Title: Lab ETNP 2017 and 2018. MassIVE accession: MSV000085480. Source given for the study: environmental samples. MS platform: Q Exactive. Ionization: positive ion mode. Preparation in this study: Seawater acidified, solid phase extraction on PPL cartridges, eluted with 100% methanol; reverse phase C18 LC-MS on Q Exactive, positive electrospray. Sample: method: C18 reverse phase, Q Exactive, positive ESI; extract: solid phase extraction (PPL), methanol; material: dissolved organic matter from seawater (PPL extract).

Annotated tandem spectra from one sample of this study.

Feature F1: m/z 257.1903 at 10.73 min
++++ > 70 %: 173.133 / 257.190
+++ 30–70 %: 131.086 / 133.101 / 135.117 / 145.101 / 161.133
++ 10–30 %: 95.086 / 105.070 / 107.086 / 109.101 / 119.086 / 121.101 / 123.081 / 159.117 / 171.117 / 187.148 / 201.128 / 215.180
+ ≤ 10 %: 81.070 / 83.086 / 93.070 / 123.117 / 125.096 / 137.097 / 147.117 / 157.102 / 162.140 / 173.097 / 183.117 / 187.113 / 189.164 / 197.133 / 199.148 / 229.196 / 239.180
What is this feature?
Composition C18H25O+; not identified further.
Peak assignments: 81.070 C6H9+ (C12H16O lost); 83.086 C6H11+ (C12H14O lost); 93.070 C7H9+ (C11H16O lost); 95.086 C7H11+ (C11H14O lost); 105.070 C8H9+ (C10H16O lost); 107.086 C8H11+ (C10H14O lost); 109.101 C8H13+ (C10H12O lost); 119.086 C9H11+ (C9H14O lost); 121.101 C9H13+ (C9H12O lost); 123.081 C8H11O+ (C10H14 lost); 123.117 C9H15+ (C9H10O lost); 125.096 C8H13O+ (C10H12 lost); 131.086 C10H11+ (C8H14O lost); 133.101 C10H13+ (C8H12O lost); 135.117 C10H15+ (C8H10O lost); 137.097 C9H13O+ (C9H12 lost); 145.101 C11H13+ (C7H12O lost); 147.117 C11H15+ (C7H10O lost); 157.102 C12H13+ (C6H12O lost); 159.117 C12H15+ (C6H10O lost); 161.133 C12H17+ (C6H8O lost); 171.117 C13H15+ (C5H10O lost); 173.133 C13H17+ (C5H8O lost); 183.117 C14H15+ (C4H10O lost); 187.113 C13H15O+ (C5H10 lost); 187.148 C14H19+ (C4H6O lost); 189.164 C14H21+ (C4H4O lost); 197.133 C15H17+ (C3H8O lost); 199.148 C15H19+ (C3H6O lost); 201.128 C14H17O+ (C4H8 lost); 215.180 C16H23+ (C2H2O lost); 229.196 C17H25+ (CO lost); 239.180 C18H23+ (H2O lost); 257.190 precursor

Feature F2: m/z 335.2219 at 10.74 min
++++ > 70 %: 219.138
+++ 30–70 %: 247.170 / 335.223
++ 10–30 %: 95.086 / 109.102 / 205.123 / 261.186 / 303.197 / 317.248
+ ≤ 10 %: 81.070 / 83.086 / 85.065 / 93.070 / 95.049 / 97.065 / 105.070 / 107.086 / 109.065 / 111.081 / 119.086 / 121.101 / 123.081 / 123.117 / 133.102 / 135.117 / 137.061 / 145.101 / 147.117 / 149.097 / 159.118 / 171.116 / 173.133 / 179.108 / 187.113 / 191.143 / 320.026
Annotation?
Composition C20H31O4+; not identified further.
Peak assignments: 81.070 C6H9+; 85.065 C5H9O+; 93.070 C7H9+; 95.049 C6H7O+; 95.086 C7H11+; 97.065 C6H9O+; 105.070 C8H9+; 107.086 C8H11+; 109.065 C7H9O+; 109.102 C8H13+; 111.081 C7H11O+; 119.086 C9H11+; 121.101 C9H13+; 123.081 C8H11O+; 123.117 C9H15+; 133.102 C10H13+; 137.061 C8H9O2+ (C12H22O2 lost); 147.117 C11H15+ (C9H16O4 lost); 159.118 C12H15+ (C8H16O4 lost); 171.116 C13H15+ (C7H16O4 lost); 173.133 C13H17+ (C7H14O4 lost); 179.108 C11H15O2+ (C9H16O2 lost); 187.113 C13H15O+ (C7H16O3 lost); 191.143 C13H19O+ (C7H12O3 lost); 205.123 C13H17O2+ (C7H14O2 lost); 219.138 C14H19O2+ (C6H12O2 lost); 247.170 C16H23O2+ (C4H8O2 lost); 261.186 C17H25O2+ (C3H6O2 lost); 303.197 C19H27O3+ (CH4O lost); 335.223 precursor

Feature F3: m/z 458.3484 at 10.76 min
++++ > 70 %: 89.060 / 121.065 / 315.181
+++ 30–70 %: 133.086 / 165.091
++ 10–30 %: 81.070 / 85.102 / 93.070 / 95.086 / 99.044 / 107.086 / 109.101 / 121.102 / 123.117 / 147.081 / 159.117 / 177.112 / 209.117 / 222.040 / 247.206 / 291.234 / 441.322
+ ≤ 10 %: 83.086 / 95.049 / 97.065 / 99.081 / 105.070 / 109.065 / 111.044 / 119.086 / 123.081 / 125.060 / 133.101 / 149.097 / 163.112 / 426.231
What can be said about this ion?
Composition C25H48NO6+; not identified further. Class: Benzene and substituted derivatives.
Peak assignments: 81.070 C6H9+; 83.086 C6H11+; 85.102 C6H13+; 93.070 C7H9+; 95.049 C6H7O+; 95.086 C7H11+; 97.065 C6H9O+; 99.044 C5H7O2+; 99.081 C6H11O+; 105.070 C8H9+; 107.086 C8H11+; 109.065 C7H9O+; 109.101 C8H13+; 111.044 C6H7O2+; 119.086 C9H11+; 121.065 C8H9O+; 121.102 C9H13+; 123.081 C8H11O+; 123.117 C9H15+; 125.060 C7H9O2+; 133.101 C10H13+; 147.081 C10H11O+; 149.097 C10H13O+; 159.117 C12H15+; 163.112 C11H15O+; 165.091 C10H13O2+; 209.117 C12H17O3+; 247.206 C17H27O+; 315.181 C16H27O6+ (C9H21N lost); 441.322 C25H45O6+ (NH3 lost)

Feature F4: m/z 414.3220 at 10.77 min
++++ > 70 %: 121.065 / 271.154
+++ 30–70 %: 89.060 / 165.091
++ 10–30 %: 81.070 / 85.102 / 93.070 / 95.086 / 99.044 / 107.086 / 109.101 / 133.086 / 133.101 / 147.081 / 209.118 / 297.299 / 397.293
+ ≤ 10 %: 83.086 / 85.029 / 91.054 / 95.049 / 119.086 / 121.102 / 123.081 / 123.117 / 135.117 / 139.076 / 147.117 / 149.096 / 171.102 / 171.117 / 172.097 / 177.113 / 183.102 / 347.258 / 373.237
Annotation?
Composition C23H44NO5+; not identified further.
Peak assignments: 81.070 C6H9+; 83.086 C6H11+; 85.029 C4H5O2+; 85.102 C6H13+; 91.054 C7H7+; 93.070 C7H9+; 95.049 C6H7O+; 95.086 C7H11+; 99.044 C5H7O2+; 107.086 C8H11+; 109.101 C8H13+; 119.086 C9H11+; 121.065 C8H9O+; 121.102 C9H13+; 123.081 C8H11O+; 123.117 C9H15+; 133.101 C10H13+; 135.117 C10H15+; 139.076 C8H11O2+; 147.081 C10H11O+; 147.117 C11H15+; 149.096 C10H13O+; 165.091 C10H13O2+; 171.102 C9H15O3+; 171.117 C13H15+; 172.097 C8H14NO3+; 183.102 C10H15O3+; 209.118 C12H17O3+; 271.154 C14H23O5+ (C9H21N lost); 347.258 C22H35O3+ (CH9NO2 lost)

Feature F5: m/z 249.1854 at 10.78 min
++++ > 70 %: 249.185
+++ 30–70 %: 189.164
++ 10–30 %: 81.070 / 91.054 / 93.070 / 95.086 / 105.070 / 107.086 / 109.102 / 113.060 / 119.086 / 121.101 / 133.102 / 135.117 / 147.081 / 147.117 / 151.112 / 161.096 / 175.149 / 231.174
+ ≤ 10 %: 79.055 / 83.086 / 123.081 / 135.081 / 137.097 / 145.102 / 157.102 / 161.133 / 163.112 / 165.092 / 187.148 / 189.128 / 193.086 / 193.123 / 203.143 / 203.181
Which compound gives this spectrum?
Composition C16H25O2+; not identified further.
Peak assignments: 79.055 C6H7+ (C10H18O2 lost); 81.070 C6H9+ (C10H16O2 lost); 83.086 C6H11+ (C10H14O2 lost); 91.054 C7H7+ (C9H18O2 lost); 93.070 C7H9+ (C9H16O2 lost); 95.086 C7H11+ (C9H14O2 lost); 105.070 C8H9+ (C8H16O2 lost); 107.086 C8H11+ (C8H14O2 lost); 109.102 C8H13+ (C8H12O2 lost); 113.060 C6H9O2+ (C10H16 lost); 119.086 C9H11+ (C7H14O2 lost); 121.101 C9H13+ (C7H12O2 lost); 123.081 C8H11O+ (C8H14O lost); 133.102 C10H13+ (C6H12O2 lost); 135.081 C9H11O+ (C7H14O lost); 135.117 C10H15+ (C6H10O2 lost); 137.097 C9H13O+ (C7H12O lost); 145.102 C11H13+ (C5H12O2 lost); 147.081 C10H11O+ (C6H14O lost); 147.117 C11H15+ (C5H10O2 lost); 151.112 C10H15O+ (C6H10O lost); 161.096 C11H13O+ (C5H12O lost); 161.133 C12H17+ (C4H8O2 lost); 163.112 C11H15O+ (C5H10O lost); 165.092 C10H13O2+ (C6H12 lost); 175.149 C13H19+ (C3H6O2 lost); 187.148 C14H19+ (C2H6O2 lost); 189.128 C13H17O+ (C3H8O lost); 189.164 C14H21+ (C2H4O2 lost); 193.123 C12H17O2+ (C4H8 lost); 203.143 C14H19O+ (C2H6O lost); 231.174 C16H23O+ (H2O lost); 249.185 precursor

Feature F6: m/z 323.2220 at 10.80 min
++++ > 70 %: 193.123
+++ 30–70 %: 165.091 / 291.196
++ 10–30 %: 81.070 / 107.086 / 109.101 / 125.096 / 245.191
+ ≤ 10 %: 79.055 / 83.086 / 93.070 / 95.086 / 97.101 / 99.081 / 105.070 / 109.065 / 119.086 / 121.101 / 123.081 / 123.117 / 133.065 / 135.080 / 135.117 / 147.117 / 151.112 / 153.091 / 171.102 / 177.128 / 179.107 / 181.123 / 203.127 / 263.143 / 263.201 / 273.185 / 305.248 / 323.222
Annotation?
Composition C19H31O4+; not identified further.
Peak assignments: 79.055 C6H7+; 81.070 C6H9+; 93.070 C7H9+; 95.086 C7H11+; 97.101 C7H13+; 99.081 C6H11O+; 107.086 C8H11+; 109.101 C8H13+; 121.101 C9H13+; 125.096 C8H13O+ (C11H18O3 lost); 133.065 C9H9O+ (C10H22O3 lost); 135.080 C9H11O+ (C10H20O3 lost); 147.117 C11H15+ (C8H16O4 lost); 151.112 C10H15O+ (C9H16O3 lost); 153.091 C9H13O2+ (C10H18O2 lost); 165.091 C10H13O2+ (C9H18O2 lost); 171.102 C9H15O3+ (C10H16O lost); 177.128 C12H17O+ (C7H14O3 lost); 179.107 C11H15O2+ (C8H16O2 lost); 193.123 C12H17O2+ (C7H14O2 lost); 203.127 C10H19O4+ (C9H12 lost); 245.191 C17H25O+ (C2H6O3 lost); 263.201 C17H27O2+ (C2H4O2 lost); 273.185 C18H25O2+ (CH6O2 lost); 291.196 C18H27O3+ (CH4O lost); 323.222 precursor

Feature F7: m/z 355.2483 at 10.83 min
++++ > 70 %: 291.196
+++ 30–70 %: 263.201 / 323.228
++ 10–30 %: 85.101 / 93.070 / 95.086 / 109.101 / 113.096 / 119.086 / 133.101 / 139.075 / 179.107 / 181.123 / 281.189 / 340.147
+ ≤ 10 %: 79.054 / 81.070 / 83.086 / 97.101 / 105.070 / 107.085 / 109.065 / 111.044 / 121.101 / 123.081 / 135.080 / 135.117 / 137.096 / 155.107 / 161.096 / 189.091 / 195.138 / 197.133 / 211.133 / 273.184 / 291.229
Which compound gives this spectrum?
Likely formula C20H34O5 ([M+H]+, ion C20H35O5+).
Peak assignments: 79.054 C6H7+; 81.070 C6H9+; 83.086 C6H11+; 85.101 C6H13+; 93.070 C7H9+; 95.086 C7H11+; 97.101 C7H13+; 105.070 C8H9+; 107.085 C8H11+; 109.065 C7H9O+; 109.101 C8H13+; 111.044 C6H7O2+; 113.096 C7H13O+; 119.086 C9H11+; 121.101 C9H13+; 123.081 C8H11O+; 133.101 C10H13+; 135.080 C9H11O+; 135.117 C10H15+; 137.096 C9H13O+; 139.075 C8H11O2+; 155.107 C9H15O2+; 161.096 C11H13O+ (C9H22O4 lost); 179.107 C11H15O2+ (C9H20O3 lost); 181.123 C11H17O2+ (C9H18O3 lost); 189.091 C12H13O2+ (C8H22O3 lost); 195.138 C12H19O2+ (C8H16O3 lost); 211.133 C12H19O3+ (C8H16O2 lost); 263.201 C17H27O2+ (C3H8O3 lost); 273.184 C18H25O2+ (C2H10O3 lost); 291.196 C18H27O3+ (C2H8O2 lost)

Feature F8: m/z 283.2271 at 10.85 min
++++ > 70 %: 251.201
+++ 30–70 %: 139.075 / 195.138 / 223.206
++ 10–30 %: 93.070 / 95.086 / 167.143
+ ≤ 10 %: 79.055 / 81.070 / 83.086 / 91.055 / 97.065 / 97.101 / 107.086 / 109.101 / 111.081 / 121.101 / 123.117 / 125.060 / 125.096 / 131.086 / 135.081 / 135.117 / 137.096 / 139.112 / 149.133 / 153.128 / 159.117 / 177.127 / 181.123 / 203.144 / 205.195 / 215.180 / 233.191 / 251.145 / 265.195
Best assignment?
Composition C17H31O3+; not identified further.
Peak assignments: 81.070 C6H9+; 93.070 C7H9+ (C10H22O3 lost); 95.086 C7H11+ (C10H20O3 lost); 97.065 C6H9O+ (C11H22O2 lost); 107.086 C8H11+ (C9H20O3 lost); 109.101 C8H13+ (C9H18O3 lost); 121.101 C9H13+ (C8H18O3 lost); 123.117 C9H15+ (C8H16O3 lost); 125.060 C7H9O2+ (C10H22O lost); 125.096 C8H13O+ (C9H18O2 lost); 135.117 C10H15+ (C7H16O3 lost); 139.075 C8H11O2+ (C9H20O lost); 149.133 C11H17+ (C6H14O3 lost); 153.128 C10H17O+ (C7H14O2 lost); 167.143 C11H19O+ (C6H12O2 lost); 181.123 C11H17O2+ (C6H14O lost); 195.138 C12H19O2+ (C5H12O lost); 205.195 C15H25+ (C2H6O3 lost); 223.206 C15H27O+ (C2H4O2 lost); 233.191 C16H25O+ (CH6O2 lost); 251.201 C16H27O2+ (CH4O lost)

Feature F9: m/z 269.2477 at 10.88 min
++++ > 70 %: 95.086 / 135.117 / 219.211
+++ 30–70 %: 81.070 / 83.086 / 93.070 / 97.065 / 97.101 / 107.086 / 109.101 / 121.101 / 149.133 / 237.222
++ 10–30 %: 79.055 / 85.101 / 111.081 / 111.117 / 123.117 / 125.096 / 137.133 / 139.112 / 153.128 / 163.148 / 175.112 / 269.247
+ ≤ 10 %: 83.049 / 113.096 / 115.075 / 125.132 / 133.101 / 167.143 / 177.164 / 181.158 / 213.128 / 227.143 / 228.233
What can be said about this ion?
Composition C17H33O2+; not identified further. Class: Fatty Acyls.
Peak assignments: 79.055 C6H7+ (C11H26O2 lost); 81.070 C6H9+ (C11H24O2 lost); 83.049 C5H7O+ (C12H26O lost); 83.086 C6H11+ (C11H22O2 lost); 85.101 C6H13+ (C11H20O2 lost); 93.070 C7H9+ (C10H24O2 lost); 95.086 C7H11+ (C10H22O2 lost); 97.065 C6H9O+ (C11H24O lost); 97.101 C7H13+ (C10H20O2 lost); 107.086 C8H11+ (C9H22O2 lost); 109.101 C8H13+ (C9H20O2 lost); 111.081 C7H11O+ (C10H22O lost); 111.117 C8H15+ (C9H18O2 lost); 113.096 C7H13O+ (C10H20O lost); 115.075 C6H11O2+ (C11H22 lost); 121.101 C9H13+ (C8H20O2 lost); 123.117 C9H15+ (C8H18O2 lost); 125.096 C8H13O+ (C9H20O lost); 125.132 C9H17+ (C8H16O2 lost); 133.101 C10H13+ (C7H20O2 lost); 135.117 C10H15+ (C7H18O2 lost); 137.133 C10H17+ (C7H16O2 lost); 139.112 C9H15O+ (C8H18O lost); 153.128 C10H17O+ (C7H16O lost); 167.143 C11H19O+ (C6H14O lost); 181.158 C12H21O+ (C5H12O lost); 219.211 C16H27+ (CH6O2 lost); 237.222 C16H29O+ (CH4O lost); 269.247 precursor
Possible structures for C17H34O3 [M+H-H2O]+ (probability): methyl 7-hydroxyhexadecanoate, CCCCCCCCCC(O)CCCCCC(=O)OC: 0.07; methyl 10-hydroxyhexadecanoate, CCCCCCC(O)CCCCCCCCC(=O)OC: 0.07; methyl 8-hydroxyhexadecanoate, CCCCCCCCC(O)CCCCCCC(=O)OC: 0.06; methyl 6-hydroxyhexadecanoate, CCCCCCCCCCC(O)CCCCC(=O)OC: 0.05; methyl 9-hydroxyhexadecanoate, CCCCCCCC(O)CCCCCCCC(=O)OC: 0.03; something else: 0.72

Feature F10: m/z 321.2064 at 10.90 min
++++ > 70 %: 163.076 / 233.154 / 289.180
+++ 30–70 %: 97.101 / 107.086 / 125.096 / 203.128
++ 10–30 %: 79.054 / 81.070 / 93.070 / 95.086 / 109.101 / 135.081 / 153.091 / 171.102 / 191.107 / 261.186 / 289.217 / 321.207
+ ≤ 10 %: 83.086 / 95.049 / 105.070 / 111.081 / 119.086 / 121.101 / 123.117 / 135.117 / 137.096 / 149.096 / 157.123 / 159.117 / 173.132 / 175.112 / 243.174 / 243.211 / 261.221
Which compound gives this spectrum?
Likely formula C19H28O4 ([M+H]+, ion C19H29O4+).
Peak assignments: 79.054 C6H7+; 81.070 C6H9+; 83.086 C6H11+; 93.070 C7H9+; 95.049 C6H7O+; 95.086 C7H11+; 97.101 C7H13+; 105.070 C8H9+; 107.086 C8H11+; 109.101 C8H13+; 111.081 C7H11O+; 119.086 C9H11+; 121.101 C9H13+; 123.117 C9H15+ (C10H14O4 lost); 125.096 C8H13O+ (C11H16O3 lost); 135.081 C9H11O+ (C10H18O3 lost); 135.117 C10H15+ (C9H14O4 lost); 137.096 C9H13O+ (C10H16O3 lost); 149.096 C10H13O+ (C9H16O3 lost); 153.091 C9H13O2+ (C10H16O2 lost); 157.123 C9H17O2+ (C10H12O2 lost); 159.117 C12H15+ (C7H14O4 lost); 163.076 C10H11O2+ (C9H18O2 lost); 171.102 C9H15O3+ (C10H14O lost); 173.132 C13H17+ (C6H12O4 lost); 175.112 C12H15O+ (C7H14O3 lost); 191.107 C12H15O2+ (C7H14O2 lost); 203.128 C10H19O4+ (C9H10 lost); 233.154 C15H21O2+ (C4H8O2 lost); 243.174 C17H23O+ (C2H6O3 lost); 243.211 C18H27+ (CH2O4 lost); 289.180 C18H25O3+ (CH4O lost); 321.207 precursor

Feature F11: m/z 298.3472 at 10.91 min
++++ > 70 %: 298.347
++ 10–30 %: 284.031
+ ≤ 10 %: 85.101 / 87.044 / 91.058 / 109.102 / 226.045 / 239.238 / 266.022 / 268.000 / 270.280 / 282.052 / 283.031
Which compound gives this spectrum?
Unknown.

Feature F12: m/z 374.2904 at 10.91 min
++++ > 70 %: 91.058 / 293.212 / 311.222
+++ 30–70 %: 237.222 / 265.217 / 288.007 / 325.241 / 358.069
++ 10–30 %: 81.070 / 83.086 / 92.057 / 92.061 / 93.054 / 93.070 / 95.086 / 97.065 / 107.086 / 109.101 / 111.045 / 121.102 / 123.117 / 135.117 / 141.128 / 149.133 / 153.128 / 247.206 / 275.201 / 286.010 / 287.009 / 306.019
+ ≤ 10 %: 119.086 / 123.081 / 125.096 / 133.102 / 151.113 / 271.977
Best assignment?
Likely formula C20H36O5 ([M+NH4]+, ion C20H40NO5+).
Peak assignments: 81.070 C6H9+; 83.086 C6H11+; 93.054 C3H9O3+; 93.070 C7H9+; 95.086 C7H11+; 97.065 C6H9O+; 107.086 C8H11+; 109.101 C8H13+; 111.045 C6H7O2+; 119.086 C9H11+; 121.102 C9H13+; 123.081 C8H11O+; 123.117 C9H15+; 125.096 C8H13O+; 133.102 C10H13+; 135.117 C10H15+; 141.128 C9H17O+; 149.133 C11H17+; 151.113 C10H15O+; 153.128 C10H17O+; 237.222 C16H29O+ (C4H11NO4 lost); 247.206 C17H27O+ (C3H13NO4 lost); 265.217 C17H29O2+ (C3H11NO3 lost); 275.201 C18H27O2+ (C2H13NO3 lost); 293.212 C18H29O3+ (C2H11NO2 lost); 311.222 C18H31O4+ (C2H9NO lost)

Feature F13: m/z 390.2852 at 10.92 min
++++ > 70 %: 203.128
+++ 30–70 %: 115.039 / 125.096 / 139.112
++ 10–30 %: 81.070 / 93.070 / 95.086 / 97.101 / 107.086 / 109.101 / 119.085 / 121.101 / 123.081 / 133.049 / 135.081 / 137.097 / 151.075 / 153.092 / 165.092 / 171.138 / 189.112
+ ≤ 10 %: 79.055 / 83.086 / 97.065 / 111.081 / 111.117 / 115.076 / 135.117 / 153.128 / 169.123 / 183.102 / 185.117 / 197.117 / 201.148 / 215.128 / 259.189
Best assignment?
Likely formula C20H36O6 ([M+NH4]+, ion C20H40NO6+). Class: Fatty Acyls.
Peak assignments: 79.055 C6H7+; 81.070 C6H9+; 83.086 C6H11+; 93.070 C7H9+; 95.086 C7H11+; 97.065 C6H9O+; 97.101 C7H13+; 107.086 C8H11+; 109.101 C8H13+; 111.081 C7H11O+; 111.117 C8H15+; 115.039 C5H7O3+; 115.076 C6H11O2+; 119.085 C9H11+; 121.101 C9H13+; 123.081 C8H11O+; 125.096 C8H13O+; 133.049 C5H9O4+; 135.081 C9H11O+; 135.117 C10H15+; 137.097 C9H13O+; 139.112 C9H15O+; 151.075 C9H11O2+; 153.092 C9H13O2+; 153.128 C10H17O+; 165.092 C10H13O2+; 169.123 C10H17O2+; 171.138 C10H19O2+; 183.102 C10H15O3+; 185.117 C10H17O3+; 189.112 C9H17O4+; 197.117 C11H17O3+ (C9H23NO3 lost); 201.148 C11H21O3+ (C9H19NO3 lost); 203.128 C10H19O4+ (C10H21NO2 lost); 215.128 C11H19O4+ (C9H21NO2 lost)

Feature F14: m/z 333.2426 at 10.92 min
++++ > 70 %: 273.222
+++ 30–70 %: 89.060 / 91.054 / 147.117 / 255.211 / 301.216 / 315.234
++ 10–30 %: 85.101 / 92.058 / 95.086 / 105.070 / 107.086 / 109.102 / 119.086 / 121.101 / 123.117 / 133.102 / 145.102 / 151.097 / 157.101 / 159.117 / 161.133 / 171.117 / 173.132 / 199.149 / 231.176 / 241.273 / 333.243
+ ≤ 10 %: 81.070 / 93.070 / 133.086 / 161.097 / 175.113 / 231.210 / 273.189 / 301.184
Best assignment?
Composition C21H33O3+; not identified further. Class: Prenol lipids.
Peak assignments: 81.070 C6H9+; 85.101 C6H13+; 91.054 C7H7+; 93.070 C7H9+; 95.086 C7H11+; 105.070 C8H9+; 107.086 C8H11+; 109.102 C8H13+; 119.086 C9H11+; 121.101 C9H13+; 123.117 C9H15+; 133.102 C10H13+; 145.102 C11H13+ (C10H20O3 lost); 147.117 C11H15+ (C10H18O3 lost); 157.101 C12H13+ (C9H20O3 lost); 159.117 C12H15+ (C9H18O3 lost); 161.097 C11H13O+ (C10H20O2 lost); 161.133 C12H17+ (C9H16O3 lost); 171.117 C13H15+ (C8H18O3 lost); 173.132 C13H17+ (C8H16O3 lost); 175.113 C12H15O+ (C9H18O2 lost); 199.149 C15H19+ (C6H14O3 lost); 231.176 C16H23O+ (C5H10O2 lost); 231.210 C17H27+ (C4H6O3 lost); 255.211 C19H27+ (C2H6O3 lost); 273.222 C19H29O+ (C2H4O2 lost); 301.216 C20H29O2+ (CH4O lost); 333.243 precursor

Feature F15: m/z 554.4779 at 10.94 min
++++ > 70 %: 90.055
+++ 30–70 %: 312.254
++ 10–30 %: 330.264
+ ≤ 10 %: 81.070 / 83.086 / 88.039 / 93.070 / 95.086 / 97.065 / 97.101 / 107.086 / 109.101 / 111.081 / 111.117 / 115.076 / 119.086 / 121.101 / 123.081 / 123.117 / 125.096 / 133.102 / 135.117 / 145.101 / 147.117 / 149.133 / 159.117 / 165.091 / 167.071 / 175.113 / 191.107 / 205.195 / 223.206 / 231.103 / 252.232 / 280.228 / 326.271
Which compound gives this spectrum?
Composition C33H64NO5+; not identified further. Class: Carboxylic acids and derivatives.
Peak assignments: 81.070 C6H9+; 83.086 C6H11+; 90.055 C3H8NO2+; 95.086 C7H11+; 97.101 C7H13+; 107.086 C8H11+; 109.101 C8H13+; 121.101 C9H13+; 123.117 C9H15+; 135.117 C10H15+; 149.133 C11H17+; 205.195 C15H25+; 252.232 C16H30NO+; 280.228 C17H30NO2+; 312.254 C18H34NO3+; 330.264 C18H36NO4+

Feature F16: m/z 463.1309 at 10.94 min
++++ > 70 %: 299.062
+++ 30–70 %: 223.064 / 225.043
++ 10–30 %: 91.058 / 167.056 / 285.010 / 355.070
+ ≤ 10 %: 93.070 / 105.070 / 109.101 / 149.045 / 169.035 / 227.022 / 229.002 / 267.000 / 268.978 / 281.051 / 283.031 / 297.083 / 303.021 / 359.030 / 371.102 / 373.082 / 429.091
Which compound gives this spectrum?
Composition C23H22F3N2O3S+; not identified further.
Peak assignments: 91.058 C4H11S+; 299.062 C16H9F2N2O2+ (C7H13FOS lost); 303.021 C15H6F3N2S+ (C8H16O3 lost); 359.030 C17H9F2N2O3S+ (C6H13F lost)

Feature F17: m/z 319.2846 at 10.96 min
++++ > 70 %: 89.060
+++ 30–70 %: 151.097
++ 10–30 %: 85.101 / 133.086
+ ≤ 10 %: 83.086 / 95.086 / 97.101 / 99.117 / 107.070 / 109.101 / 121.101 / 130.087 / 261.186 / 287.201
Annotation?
Level 3: C18H38O4 | [M+H]+ | Triethylene Glycol Monododecyl Ether or isomer | CCCCCCCCCCCCOCCOCCOCCO The spectrum does not place double bonds or branches.
Peak assignments: 85.101 C6H13+; 97.101 C7H13+; 99.117 C7H15+; 107.070 C4H11O3+; 151.097 C6H15O4+ (C12H24 lost)

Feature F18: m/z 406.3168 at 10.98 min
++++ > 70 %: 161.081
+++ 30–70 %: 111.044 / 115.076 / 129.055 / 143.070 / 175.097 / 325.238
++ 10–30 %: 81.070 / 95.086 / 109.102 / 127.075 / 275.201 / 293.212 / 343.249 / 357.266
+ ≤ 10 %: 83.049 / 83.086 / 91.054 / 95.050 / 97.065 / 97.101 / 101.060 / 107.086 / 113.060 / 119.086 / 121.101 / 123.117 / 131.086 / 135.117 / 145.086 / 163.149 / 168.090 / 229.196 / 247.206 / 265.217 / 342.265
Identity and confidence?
Likely formula C21H40O6 ([M+NH4]+, ion C21H44NO6+).
Peak assignments: 81.070 C6H9+; 83.049 C5H7O+; 83.086 C6H11+; 91.054 C7H7+; 95.050 C6H7O+; 95.086 C7H11+; 97.065 C6H9O+; 97.101 C7H13+; 101.060 C5H9O2+; 109.102 C8H13+; 111.044 C6H7O2+; 113.060 C6H9O2+; 115.076 C6H11O2+; 119.086 C9H11+; 121.101 C9H13+; 123.117 C9H15+; 127.075 C7H11O2+; 129.055 C6H9O3+; 131.086 C10H11+; 135.117 C10H15+; 143.070 C7H11O3+; 161.081 C7H13O4+; 163.149 C12H19+; 175.097 C8H15O4+; 275.201 C18H27O2+ (C3H17NO4 lost); 293.212 C18H29O3+ (C3H15NO3 lost); 325.238 C19H33O4+ (C2H11NO2 lost); 342.265 C19H36NO4+ (C2H8O2 lost); 343.249 C19H35O5+ (C2H9NO lost)
